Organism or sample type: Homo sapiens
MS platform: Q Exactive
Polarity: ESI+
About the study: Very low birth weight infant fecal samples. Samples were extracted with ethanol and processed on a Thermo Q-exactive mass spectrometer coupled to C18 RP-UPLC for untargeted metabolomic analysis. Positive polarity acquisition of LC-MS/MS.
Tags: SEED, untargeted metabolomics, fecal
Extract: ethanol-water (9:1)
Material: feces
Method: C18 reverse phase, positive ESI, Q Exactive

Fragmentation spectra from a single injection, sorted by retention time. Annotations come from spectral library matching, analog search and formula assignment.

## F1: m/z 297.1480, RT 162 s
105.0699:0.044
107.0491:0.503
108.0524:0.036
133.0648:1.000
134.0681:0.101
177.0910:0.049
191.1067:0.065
Ion formula C19H21O3+; adduct and structure open. (p = 1.00).
Peaks: 105.0699: C8H9+ | 107.0491: C7H7O+ | 133.0648: C9H9O+ | 177.0910: C11H13O2+ | 191.1067: C12H15O2+

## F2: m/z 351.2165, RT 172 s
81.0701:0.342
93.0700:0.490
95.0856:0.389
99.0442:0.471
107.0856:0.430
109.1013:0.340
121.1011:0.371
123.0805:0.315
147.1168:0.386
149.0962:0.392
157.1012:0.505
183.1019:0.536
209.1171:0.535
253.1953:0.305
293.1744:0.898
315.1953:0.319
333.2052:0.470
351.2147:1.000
Ion formula C20H31O5+; adduct and structure open. (p = 1.00).
Peaks: 81.0701: C6H9+ | 93.0700: C7H9+ | 95.0856: C7H11+ | 99.0442: C5H7O2+ | 107.0856: C8H11+ | 109.1013: C8H13+ | 123.0805: C8H11O+ | 147.1168: C11H15+ | 149.0962: C10H13O+ | 157.1012: C12H13+ | 183.1019: C10H15O3+ | 209.1171: C12H17O3+ | 253.1953: C19H25+ (CH6O5 lost) | 293.1744: C17H25O4+ (C3H6O lost) | 315.1953: C20H27O3+ (2 H2O lost) | 333.2052: C20H29O4+ (H2O lost) | 351.2147: C20H31O5+ (precursor)

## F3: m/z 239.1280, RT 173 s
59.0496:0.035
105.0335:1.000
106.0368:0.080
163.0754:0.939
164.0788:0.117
Likely formula C13H18O4 ([M+H]+, ion C13H19O4+). (p = 0.96).
Peaks: 105.0335: C7H5O+ | 163.0754: C10H11O2+ (C3H8O2 lost)

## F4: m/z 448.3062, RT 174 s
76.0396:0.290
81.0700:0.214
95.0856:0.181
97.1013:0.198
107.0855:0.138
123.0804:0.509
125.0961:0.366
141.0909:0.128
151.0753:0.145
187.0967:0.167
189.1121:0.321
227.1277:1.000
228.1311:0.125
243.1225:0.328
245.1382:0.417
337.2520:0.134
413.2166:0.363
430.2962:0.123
Ion formula C26H42NO5+; adduct and structure open. Class: Steroids and steroid derivatives. (p = 0.99).
Peaks: 76.0396: C2H6NO2+ | 81.0700: C6H9+ | 95.0856: C7H11+ | 97.1013: C7H13+ | 107.0855: C8H11+ | 123.0804: C8H11O+ | 125.0961: C8H13O+ | 141.0909: C8H13O2+ | 151.0753: C9H11O2+ | 187.0967: C9H15O4+ | 189.1121: C9H17O4+ | 227.1277: C12H19O4+ | 243.1225: C12H19O5+ | 245.1382: C12H21O5+ | 337.2520: C24H33O+ | 430.2962: C26H40NO4+ (H2O lost)

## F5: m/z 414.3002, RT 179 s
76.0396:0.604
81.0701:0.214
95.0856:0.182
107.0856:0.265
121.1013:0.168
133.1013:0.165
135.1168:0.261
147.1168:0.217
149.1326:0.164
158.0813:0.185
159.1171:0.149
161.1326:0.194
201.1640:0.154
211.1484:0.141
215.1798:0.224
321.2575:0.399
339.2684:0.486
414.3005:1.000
Ion formula C26H40NO3+; adduct and structure open. Class: Steroids and steroid derivatives. Possibly formed in the source. (p = 1.00).
Peaks: 76.0396: C2H6NO2+ | 81.0701: C6H9+ | 95.0856: C7H11+ | 107.0856: C8H11+ | 133.1013: C10H13+ | 135.1168: C10H15+ | 147.1168: C11H15+ | 149.1326: C11H17+ | 158.0813: C7H12NO3+ | 159.1171: C12H15+ | 161.1326: C12H17+ | 201.1640: C15H21+ | 211.1484: C16H19+ | 215.1798: C16H23+ | 321.2575: C24H33+ (C2H7NO3 lost) | 339.2684: C24H35O+ (C2H5NO2 lost) | 414.3005: C26H40NO3+ (precursor)

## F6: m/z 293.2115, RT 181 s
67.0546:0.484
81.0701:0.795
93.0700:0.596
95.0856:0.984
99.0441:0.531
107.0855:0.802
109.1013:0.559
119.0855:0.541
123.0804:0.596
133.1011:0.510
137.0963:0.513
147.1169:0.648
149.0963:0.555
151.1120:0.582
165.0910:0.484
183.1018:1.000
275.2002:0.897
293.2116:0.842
Ion formula C18H29O3+; adduct and structure open. Class: Fatty Acyls. (p = 1.00).
Peaks: 67.0546: C5H7+ | 81.0701: C6H9+ | 93.0700: C7H9+ | 95.0856: C7H11+ | 99.0441: C5H7O2+ | 107.0855: C8H11+ | 109.1013: C8H13+ | 119.0855: C9H11+ | 123.0804: C8H11O+ | 133.1011: C10H13+ | 137.0963: C9H13O+ | 147.1169: C11H15+ | 149.0963: C10H13O+ | 151.1120: C10H15O+ | 165.0910: C10H13O2+ | 183.1018: C10H15O3+ | 275.2002: C18H27O2+ (H2O lost) | 293.2116: C18H29O3+ (precursor)

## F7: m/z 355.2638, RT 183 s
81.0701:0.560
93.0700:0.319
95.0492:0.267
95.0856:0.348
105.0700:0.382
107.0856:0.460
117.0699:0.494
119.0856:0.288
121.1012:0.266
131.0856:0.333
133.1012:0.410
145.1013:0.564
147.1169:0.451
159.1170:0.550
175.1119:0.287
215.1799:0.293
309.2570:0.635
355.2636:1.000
Ion formula C24H35O2+; adduct and structure open. Class: Steroids and steroid derivatives. (p = 0.99).
Peaks: 81.0701: C6H9+ | 93.0700: C7H9+ | 95.0492: C6H7O+ | 95.0856: C7H11+ | 105.0700: C8H9+ | 107.0856: C8H11+ | 117.0699: C9H9+ | 119.0856: C9H11+ | 131.0856: C10H11+ | 133.1012: C10H13+ | 145.1013: C11H13+ | 147.1169: C11H15+ | 159.1170: C12H15+ | 175.1119: C12H15O+ | 215.1799: C16H23+ | 309.2570: C23H33+ (CH2O2 lost) | 355.2636: C24H35O2+ (precursor)

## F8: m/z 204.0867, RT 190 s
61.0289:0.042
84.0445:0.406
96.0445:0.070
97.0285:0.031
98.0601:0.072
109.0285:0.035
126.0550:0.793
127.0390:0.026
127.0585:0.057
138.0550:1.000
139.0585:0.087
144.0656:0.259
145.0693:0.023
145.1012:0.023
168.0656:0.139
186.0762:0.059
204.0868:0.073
Ion formula C8H14NO5+; adduct and structure open. Class: Organooxygen compounds. Possibly formed in the source. (p = 1.00).
Peaks: 61.0289: C2H5O2+ | 84.0445: C4H6NO+ | 96.0445: C5H6NO+ | 98.0601: C5H8NO+ | 126.0550: C6H8NO2+ (C2H6O3 lost) | 138.0550: C7H8NO2+ (CH6O3 lost) | 144.0656: C6H10NO3+ (C2H4O2 lost) | 168.0656: C8H10NO3+ (2 H2O lost) | 186.0762: C8H12NO4+ (H2O lost) | 204.0868: C8H14NO5+ (precursor)

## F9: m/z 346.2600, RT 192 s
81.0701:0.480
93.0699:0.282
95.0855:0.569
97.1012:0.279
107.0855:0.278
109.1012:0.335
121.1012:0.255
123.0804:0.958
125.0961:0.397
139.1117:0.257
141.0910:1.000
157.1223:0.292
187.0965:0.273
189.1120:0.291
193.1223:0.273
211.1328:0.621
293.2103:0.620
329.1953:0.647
Likely formula C18H32O5 ([M+NH4]+, ion C18H36NO5+). (p = 0.99).
Peaks: 81.0701: C6H9+ | 93.0699: C7H9+ | 95.0855: C7H11+ | 97.1012: C7H13+ | 107.0855: C8H11+ | 109.1012: C8H13+ | 123.0804: C8H11O+ | 125.0961: C8H13O+ | 139.1117: C9H15O+ | 141.0910: C8H13O2+ | 157.1223: C9H17O2+ | 187.0965: C9H15O4+ | 189.1120: C9H17O4+ | 293.2103: C18H29O3+ (2 H2O + NH3 lost)

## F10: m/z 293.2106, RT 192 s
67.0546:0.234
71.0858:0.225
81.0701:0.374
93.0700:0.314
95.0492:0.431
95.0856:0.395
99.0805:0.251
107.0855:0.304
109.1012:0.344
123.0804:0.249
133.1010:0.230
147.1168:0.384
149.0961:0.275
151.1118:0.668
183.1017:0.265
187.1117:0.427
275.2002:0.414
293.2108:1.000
Ion formula C18H29O3+; adduct and structure open. (p = 1.00).
Peaks: 67.0546: C5H7+ | 71.0858: C5H11+ | 81.0701: C6H9+ | 93.0700: C7H9+ | 95.0492: C6H7O+ | 95.0856: C7H11+ | 99.0805: C6H11O+ | 107.0855: C8H11+ | 109.1012: C8H13+ | 123.0804: C8H11O+ | 133.1010: C10H13+ | 147.1168: C11H15+ | 149.0961: C10H13O+ | 151.1118: C10H15O+ | 183.1017: C10H15O3+ | 275.2002: C18H27O2+ (H2O lost) | 293.2108: C18H29O3+ (precursor)

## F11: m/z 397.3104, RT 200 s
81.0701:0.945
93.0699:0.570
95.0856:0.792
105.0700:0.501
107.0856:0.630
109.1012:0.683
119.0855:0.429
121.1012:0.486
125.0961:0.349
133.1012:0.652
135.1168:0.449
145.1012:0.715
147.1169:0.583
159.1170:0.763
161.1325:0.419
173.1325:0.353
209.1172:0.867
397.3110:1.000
Ion formula C27H41O2+; adduct and structure open. Class: Steroids and steroid derivatives. (p = 1.00).
Peaks: 81.0701: C6H9+ | 93.0699: C7H9+ | 95.0856: C7H11+ | 105.0700: C8H9+ | 107.0856: C8H11+ | 109.1012: C8H13+ | 119.0855: C9H11+ | 125.0961: C8H13O+ | 133.1012: C10H13+ | 135.1168: C10H15+ | 145.1012: C11H13+ | 147.1169: C11H15+ | 159.1170: C12H15+ | 161.1325: C12H17+ | 173.1325: C13H17+ | 397.3110: C27H41O2+ (precursor)
Candidates, with the chance of each: 3beta,7alpha-Dihydroxy-5-cholestenoate, CC(CCCC(C)C1CCC2C3C(O)C=C4CC(O)CCC4(C)C3CCC12C)C(=O)O as [M+H-2H2O]+, p=22% | CC(CCCC(C)C1CCC2C3C=CC4=CC(O)CCC4(C)C3CCC12C)C(=O)O as [M+H-H2O]+, p=4% | 3beta,4beta-dihydroxycholest-5-en-26-oate, CC(CCCC(C)C1CCC2C3CC=C4C(O)C(O)CCC4(C)C3CCC12C)C(=O)O as [M+H-2H2O]+, p=4% | not listed, p=70%

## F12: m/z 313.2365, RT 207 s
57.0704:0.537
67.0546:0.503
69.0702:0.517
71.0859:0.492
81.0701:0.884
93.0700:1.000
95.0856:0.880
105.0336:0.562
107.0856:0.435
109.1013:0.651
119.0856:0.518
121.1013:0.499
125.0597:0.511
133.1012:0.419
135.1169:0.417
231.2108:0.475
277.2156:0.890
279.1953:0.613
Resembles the [M+H-H2O]+ spectrum of FA 18:2;O (m/z 279.2319); the precursor differs by +H2O2. Ion formula C18H33O4+. The formula is firmer than the structure.
Peaks: 57.0704: C4H9+ | 67.0546: C5H7+ | 69.0702: C5H9+ | 71.0859: C5H11+ | 81.0701: C6H9+ | 93.0700: C7H9+ | 95.0856: C7H11+ | 107.0856: C8H11+ | 109.1013: C8H13+ | 119.0856: C9H11+ | 125.0597: C7H9O2+ | 133.1012: C10H13+ | 135.1169: C10H15+ | 277.2156: C18H29O2+ (2 H2O lost) | 279.1953: C17H27O3+ (CH6O lost)

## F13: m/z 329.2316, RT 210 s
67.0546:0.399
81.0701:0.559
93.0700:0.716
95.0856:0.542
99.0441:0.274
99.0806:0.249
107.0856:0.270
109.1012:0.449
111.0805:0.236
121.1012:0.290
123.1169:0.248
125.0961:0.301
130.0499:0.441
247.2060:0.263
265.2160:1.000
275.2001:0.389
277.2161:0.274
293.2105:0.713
Likely formula C18H32O5 ([M+H]+, ion C18H33O5+). (p = 0.90).
Peaks: 67.0546: C5H7+ | 81.0701: C6H9+ | 93.0700: C7H9+ | 95.0856: C7H11+ | 99.0441: C5H7O2+ | 99.0806: C6H11O+ | 107.0856: C8H11+ | 109.1012: C8H13+ | 111.0805: C7H11O+ | 123.1169: C9H15+ | 125.0961: C8H13O+ | 247.2060: C17H27O+ (CH6O4 lost) | 265.2160: C17H29O2+ (CH2O2 + H2O lost) | 275.2001: C18H27O2+ (3 H2O lost) | 293.2105: C18H29O3+ (2 H2O lost)

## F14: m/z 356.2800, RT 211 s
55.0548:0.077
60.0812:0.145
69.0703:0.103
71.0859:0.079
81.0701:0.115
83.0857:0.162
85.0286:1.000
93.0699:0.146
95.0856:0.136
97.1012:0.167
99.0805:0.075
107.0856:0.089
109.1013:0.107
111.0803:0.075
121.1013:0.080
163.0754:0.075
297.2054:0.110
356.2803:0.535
Fragments are those of a acylcarnitine. Mass fits CAR 13:1, C20H37NO4, as [M+H]+.
Peaks: 55.0548: C4H7+ | 60.0812: C3H10N+ | 69.0703: C5H9+ | 71.0859: C5H11+ | 81.0701: C6H9+ | 83.0857: C6H11+ | 85.0286: C4H5O2+ | 93.0699: C7H9+ | 95.0856: C7H11+ | 97.1012: C7H13+ | 99.0805: C6H11O+ | 107.0856: C8H11+ | 109.1013: C8H13+ | 111.0803: C7H11O+ | 163.0754: C10H11O2+ | 297.2054: C17H29O4+ (C3H9N lost) | 356.2803: C20H38NO4+ (precursor)

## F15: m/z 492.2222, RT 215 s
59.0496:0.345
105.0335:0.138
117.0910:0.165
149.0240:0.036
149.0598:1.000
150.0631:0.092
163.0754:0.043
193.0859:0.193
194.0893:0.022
Likely formula C25H30O9 ([M+NH4]+, ion C25H34NO9+). Class: Benzene and substituted derivatives. (p = 0.97).
Peaks: 59.0496: C3H7O+ | 105.0335: C7H5O+ | 117.0910: C6H13O2+ | 149.0598: C9H9O2+ | 163.0754: C10H11O2+ | 193.0859: C11H13O3+

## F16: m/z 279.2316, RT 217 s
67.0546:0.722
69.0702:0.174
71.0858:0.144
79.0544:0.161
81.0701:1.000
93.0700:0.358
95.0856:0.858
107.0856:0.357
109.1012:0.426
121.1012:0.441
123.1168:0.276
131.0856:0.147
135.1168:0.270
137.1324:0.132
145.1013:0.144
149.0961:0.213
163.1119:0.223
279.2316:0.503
Ion formula C18H31O2+; adduct and structure open. Class: Fatty Acyls. (p = 1.00).
Peaks: 67.0546: C5H7+ | 69.0702: C5H9+ | 71.0858: C5H11+ | 79.0544: C6H7+ | 81.0701: C6H9+ | 93.0700: C7H9+ | 95.0856: C7H11+ | 107.0856: C8H11+ | 109.1012: C8H13+ | 123.1168: C9H15+ | 131.0856: C10H11+ | 135.1168: C10H15+ | 137.1324: C10H17+ | 145.1013: C11H13+ | 149.0961: C10H13O+ | 163.1119: C11H15O+ | 279.2316: C18H31O2+ (precursor)

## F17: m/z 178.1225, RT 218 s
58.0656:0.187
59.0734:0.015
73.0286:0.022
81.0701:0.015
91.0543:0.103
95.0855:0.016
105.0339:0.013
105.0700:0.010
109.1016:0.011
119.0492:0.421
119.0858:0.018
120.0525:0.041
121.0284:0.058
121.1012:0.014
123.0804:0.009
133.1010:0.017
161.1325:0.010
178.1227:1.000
Ion formula C11H16NO+; adduct and structure open. (p = 1.00).
Peaks: 58.0656: C3H8N+ | 91.0543: C7H7+ (C4H9NO lost) | 119.0492: C8H7O+ (C3H9N lost) | 119.0858: C9H11+ (C2H5NO lost) | 178.1227: C11H16NO+ (precursor)
Candidates for C11H16NO [M]+, with the chance of each: trimethyl(phenacyl)azanium, C[N+](C)(C)CC(=O)c1ccccc1, p=37% | (2-formylphenyl)methyl-trimethylazanium, C[N+](C)(C)Cc1ccccc1C=O, p=6% | (3-formylphenyl)methyl-trimethylazanium, C[N+](C)(C)Cc1cccc(C=O)c1, p=5% | not listed, p=52%

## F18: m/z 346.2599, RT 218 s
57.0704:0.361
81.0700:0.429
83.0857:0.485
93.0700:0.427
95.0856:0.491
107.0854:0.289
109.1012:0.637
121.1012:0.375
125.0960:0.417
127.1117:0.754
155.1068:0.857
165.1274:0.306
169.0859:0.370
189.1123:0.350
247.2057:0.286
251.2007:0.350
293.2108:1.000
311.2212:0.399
Likely formula C18H32O5 ([M+NH4]+, ion C18H36NO5+). (p = 0.99).
Peaks: 57.0704: C4H9+ | 81.0700: C6H9+ | 83.0857: C6H11+ | 93.0700: C7H9+ | 95.0856: C7H11+ | 107.0854: C8H11+ | 109.1012: C8H13+ | 125.0960: C8H13O+ | 127.1117: C8H15O+ | 155.1068: C9H15O2+ | 165.1274: C11H17O+ | 169.0859: C9H13O3+ | 189.1123: C9H17O4+ | 247.2057: C17H27O+ (CH9NO4 lost) | 251.2007: C16H27O2+ (C2H9NO3 lost) | 293.2108: C18H29O3+ (2 H2O + NH3 lost) | 311.2212: C18H31O4+ (H2O + NH3 lost)

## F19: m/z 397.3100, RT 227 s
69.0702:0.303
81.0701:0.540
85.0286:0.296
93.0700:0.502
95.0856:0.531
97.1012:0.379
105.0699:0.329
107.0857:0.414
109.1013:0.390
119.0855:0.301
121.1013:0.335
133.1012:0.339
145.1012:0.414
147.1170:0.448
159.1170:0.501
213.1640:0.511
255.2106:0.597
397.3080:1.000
Ion formula C27H41O2+; adduct and structure open. Class: Steroids and steroid derivatives. (p = 1.00).
Peaks: 69.0702: C5H9+ | 81.0701: C6H9+ | 85.0286: C4H5O2+ | 93.0700: C7H9+ | 95.0856: C7H11+ | 97.1012: C7H13+ | 105.0699: C8H9+ | 107.0857: C8H11+ | 109.1013: C8H13+ | 119.0855: C9H11+ | 133.1012: C10H13+ | 145.1012: C11H13+ | 147.1170: C11H15+ | 159.1170: C12H15+ | 213.1640: C16H21+ | 255.2106: C19H27+ | 397.3080: C27H41O2+ (precursor)
Candidates, with the chance of each: 3beta,7alpha-Dihydroxy-5-cholestenoate, CC(CCCC(C)C1CCC2C3C(O)C=C4CC(O)CCC4(C)C3CCC12C)C(=O)O as [M+H-2H2O]+, p=22% | CC(CCCC(C)C1CCC2C3C=CC4=CC(O)CCC4(C)C3CCC12C)C(=O)O as [M+H-H2O]+, p=4% | 3beta,4beta-dihydroxycholest-5-en-26-oate, CC(CCCC(C)C1CCC2C3CC=C4C(O)C(O)CCC4(C)C3CCC12C)C(=O)O as [M+H-2H2O]+, p=4% | not listed, p=70%

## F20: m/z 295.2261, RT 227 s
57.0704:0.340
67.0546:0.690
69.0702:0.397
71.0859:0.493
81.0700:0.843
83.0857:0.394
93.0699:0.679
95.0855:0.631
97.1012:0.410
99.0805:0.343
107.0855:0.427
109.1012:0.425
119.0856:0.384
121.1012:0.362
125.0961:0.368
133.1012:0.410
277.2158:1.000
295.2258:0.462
Ion formula C18H31O3+; adduct and structure open. Class: Fatty Acyls. (p = 1.00).
Peaks: 57.0704: C4H9+ | 67.0546: C5H7+ | 69.0702: C5H9+ | 71.0859: C5H11+ | 81.0700: C6H9+ | 83.0857: C6H11+ | 93.0699: C7H9+ | 95.0855: C7H11+ | 97.1012: C7H13+ | 99.0805: C6H11O+ | 107.0855: C8H11+ | 109.1012: C8H13+ | 119.0856: C9H11+ | 125.0961: C8H13O+ | 133.1012: C10H13+ | 277.2158: C18H29O2+ (H2O lost) | 295.2258: C18H31O3+ (precursor)

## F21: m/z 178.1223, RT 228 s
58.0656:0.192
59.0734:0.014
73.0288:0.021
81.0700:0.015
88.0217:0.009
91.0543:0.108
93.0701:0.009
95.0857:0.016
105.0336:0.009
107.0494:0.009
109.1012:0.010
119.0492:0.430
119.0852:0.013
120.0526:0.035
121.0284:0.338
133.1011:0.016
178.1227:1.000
Ion formula C11H16NO+; adduct and structure open. (p = 1.00).
Peaks: 58.0656: C3H8N+ | 91.0543: C7H7+ (C4H9NO lost) | 119.0492: C8H7O+ (C3H9N lost) | 178.1227: C11H16NO+ (precursor)
Candidates for C11H16NO [M]+, with the chance of each: trimethyl(phenacyl)azanium, C[N+](C)(C)CC(=O)c1ccccc1, p=38% | (2-formylphenyl)methyl-trimethylazanium, C[N+](C)(C)Cc1ccccc1C=O, p=6% | (3-formylphenyl)methyl-trimethylazanium, C[N+](C)(C)Cc1cccc(C=O)c1, p=5% | not listed, p=51%

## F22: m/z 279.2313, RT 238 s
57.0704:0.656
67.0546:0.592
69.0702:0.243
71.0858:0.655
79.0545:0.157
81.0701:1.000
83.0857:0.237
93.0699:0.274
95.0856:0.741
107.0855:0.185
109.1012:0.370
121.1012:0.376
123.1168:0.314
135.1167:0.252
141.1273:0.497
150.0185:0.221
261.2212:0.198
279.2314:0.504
Ion formula C18H31O2+; adduct and structure open. (p = 1.00).
Peaks: 57.0704: C4H9+ | 67.0546: C5H7+ | 69.0702: C5H9+ | 71.0858: C5H11+ | 79.0545: C6H7+ | 81.0701: C6H9+ | 83.0857: C6H11+ | 93.0699: C7H9+ | 95.0856: C7H11+ | 107.0855: C8H11+ | 109.1012: C8H13+ | 123.1168: C9H15+ | 135.1167: C10H15+ | 141.1273: C9H17O+ | 261.2212: C18H29O+ (H2O lost) | 279.2314: C18H31O2+ (precursor)

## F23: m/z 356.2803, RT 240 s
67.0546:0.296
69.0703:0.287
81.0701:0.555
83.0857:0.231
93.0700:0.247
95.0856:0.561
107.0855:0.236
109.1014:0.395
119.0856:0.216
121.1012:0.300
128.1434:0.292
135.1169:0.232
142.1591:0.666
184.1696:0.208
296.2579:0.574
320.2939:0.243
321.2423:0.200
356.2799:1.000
Likely formula C20H37NO4 ([M+H]+, ion C20H38NO4+). (p = 0.75).
Peaks: 67.0546: C5H7+ | 69.0703: C5H9+ | 81.0701: C6H9+ | 83.0857: C6H11+ | 93.0700: C7H9+ | 95.0856: C7H11+ | 107.0855: C8H11+ | 109.1014: C8H13+ | 119.0856: C9H11+ | 128.1434: C8H18N+ | 135.1169: C10H15+ | 142.1591: C9H20N+ | 184.1696: C11H22NO+ | 296.2579: C18H34NO2+ (C2H4O2 lost) | 321.2423: C20H33O3+ (H2O + NH3 lost) | 356.2799: C20H38NO4+ (precursor)

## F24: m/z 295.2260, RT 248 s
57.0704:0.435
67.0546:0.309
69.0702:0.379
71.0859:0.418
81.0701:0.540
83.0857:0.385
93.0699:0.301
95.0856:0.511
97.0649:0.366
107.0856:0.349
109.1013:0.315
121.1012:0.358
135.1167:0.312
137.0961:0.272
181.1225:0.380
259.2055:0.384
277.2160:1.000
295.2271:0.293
Ion formula C18H31O3+; adduct and structure open. (p = 1.00).
Peaks: 57.0704: C4H9+ | 67.0546: C5H7+ | 69.0702: C5H9+ | 71.0859: C5H11+ | 81.0701: C6H9+ | 83.0857: C6H11+ | 93.0699: C7H9+ | 95.0856: C7H11+ | 97.0649: C6H9O+ | 107.0856: C8H11+ | 109.1013: C8H13+ | 135.1167: C10H15+ | 137.0961: C9H13O+ | 181.1225: C11H17O2+ | 259.2055: C18H27O+ (2 H2O lost) | 277.2160: C18H29O2+ (H2O lost) | 295.2271: C18H31O3+ (precursor)

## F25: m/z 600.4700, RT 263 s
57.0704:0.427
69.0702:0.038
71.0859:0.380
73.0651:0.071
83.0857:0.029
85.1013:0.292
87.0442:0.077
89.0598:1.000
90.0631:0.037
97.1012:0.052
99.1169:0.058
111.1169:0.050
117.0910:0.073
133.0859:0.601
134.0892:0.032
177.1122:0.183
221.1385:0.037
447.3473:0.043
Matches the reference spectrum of Polidocanol. Formula C30H62O10, ion [M+NH4]+, structure CCCCCCCCCCCCOCCOCCOCCOCCOCCOCCOCCOCCOCCO. Chain isomers are possible. Class: Organic oxygen compounds / Organooxygen compounds.
Peaks: 57.0704: C4H9+ | 69.0702: C5H9+ | 71.0859: C5H11+ | 73.0651: C4H9O+ | 83.0857: C6H11+ | 85.1013: C6H13+ | 87.0442: C4H7O2+ | 89.0598: C4H9O2+ | 97.1012: C7H13+ | 99.1169: C7H15+ | 111.1169: C8H15+ | 117.0910: C6H13O2+ | 133.0859: C6H13O3+ | 177.1122: C8H17O4+ | 221.1385: C10H21O5+

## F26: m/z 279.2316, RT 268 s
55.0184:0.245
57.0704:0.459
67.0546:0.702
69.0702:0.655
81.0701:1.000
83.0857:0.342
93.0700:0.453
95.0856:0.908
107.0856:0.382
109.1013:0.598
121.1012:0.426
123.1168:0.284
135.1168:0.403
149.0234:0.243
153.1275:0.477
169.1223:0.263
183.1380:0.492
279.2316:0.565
Ion formula C18H31O2+; adduct and structure open. (p = 1.00).
Peaks: 55.0184: C3H3O+ | 57.0704: C4H9+ | 67.0546: C5H7+ | 69.0702: C5H9+ | 81.0701: C6H9+ | 83.0857: C6H11+ | 93.0700: C7H9+ | 95.0856: C7H11+ | 107.0856: C8H11+ | 109.1013: C8H13+ | 123.1168: C9H15+ | 135.1168: C10H15+ | 153.1275: C10H17O+ | 169.1223: C10H17O2+ | 183.1380: C11H19O2+ (C7H12 lost) | 279.2316: C18H31O2+ (precursor)

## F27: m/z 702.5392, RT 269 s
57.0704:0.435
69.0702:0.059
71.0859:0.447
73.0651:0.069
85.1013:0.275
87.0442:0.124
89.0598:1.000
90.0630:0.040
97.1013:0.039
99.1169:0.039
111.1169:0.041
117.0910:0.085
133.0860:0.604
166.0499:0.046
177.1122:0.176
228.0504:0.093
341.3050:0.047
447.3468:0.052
Likely formula C35H72O12 ([M+NH4]+, ion C35H76NO12+). Class: Organooxygen compounds. (p = 0.96).
Peaks: 57.0704: C4H9+ | 69.0702: C5H9+ | 71.0859: C5H11+ | 73.0651: C4H9O+ | 85.1013: C6H13+ | 87.0442: C4H7O2+ | 89.0598: C4H9O2+ | 111.1169: C8H15+ | 117.0910: C6H13O2+ | 133.0860: C6H13O3+ | 166.0499: C8H8NO3+ | 177.1122: C8H17O4+ | 228.0504: C9H10NO6+ | 341.3050: C21H41O3+
Candidates for C35H72O12 [M+NH4]+, with the chance of each: CCCCCCCCCCCCCOCCOCCOCCOCCOCCOCCOCCOCCOCCOCCOCCO, p=30% | CC(C)CCCCCCCCCCOCCOCCOCCOCCOCCOCCOCCOCCOCCOCCOCCO, p=8% | not listed, p=62%

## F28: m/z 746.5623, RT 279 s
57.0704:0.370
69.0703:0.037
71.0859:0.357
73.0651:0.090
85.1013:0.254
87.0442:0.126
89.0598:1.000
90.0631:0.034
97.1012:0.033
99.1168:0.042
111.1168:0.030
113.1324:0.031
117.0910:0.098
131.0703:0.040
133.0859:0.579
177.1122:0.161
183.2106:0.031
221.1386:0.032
Likely formula C37H76O13 ([M+NH4]+, ion C37H80NO13+). Class: Organooxygen compounds. (p = 0.98).
Peaks: 57.0704: C4H9+ | 71.0859: C5H11+ | 73.0651: C4H9O+ | 85.1013: C6H13+ | 87.0442: C4H7O2+ | 89.0598: C4H9O2+ | 99.1168: C7H15+ | 117.0910: C6H13O2+ | 131.0703: C6H11O3+ | 133.0859: C6H13O3+ | 177.1122: C8H17O4+
Candidates for C37H76O13 [M+NH4]+, with the chance of each: CCCCCCCCCCCCCOCCOCCOCCOCCOCCOCCOCCOCCOCCOCCOCCOCCO, p=30% | CC(C)CCCCCCCCCCOCCOCCOCCOCCOCCOCCOCCOCCOCCOCCOCCOCCO, p=6% | not listed, p=64%

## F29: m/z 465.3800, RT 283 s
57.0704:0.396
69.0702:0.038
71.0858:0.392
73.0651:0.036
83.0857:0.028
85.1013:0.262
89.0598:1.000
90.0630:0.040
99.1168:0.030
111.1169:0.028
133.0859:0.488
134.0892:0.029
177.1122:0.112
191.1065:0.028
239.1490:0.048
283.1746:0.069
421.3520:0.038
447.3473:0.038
Likely formula C25H52O7 ([M+H]+, ion C25H53O7+). Class: Organooxygen compounds. (p = 0.97).
Peaks: 57.0704: C4H9+ | 71.0858: C5H11+ | 85.1013: C6H13+ | 239.1490: C10H23O6+ | 283.1746: C12H27O7+
Candidates for C25H52O7 [M+H]+, with the chance of each: CCCCCCCCCCCCCOCCOCCOCCOCCOCCOCCO, p=30% | CC(C)CCCCCCCCCCOCCOCCOCCOCCOCCOCCO, p=12% | not listed, p=58%
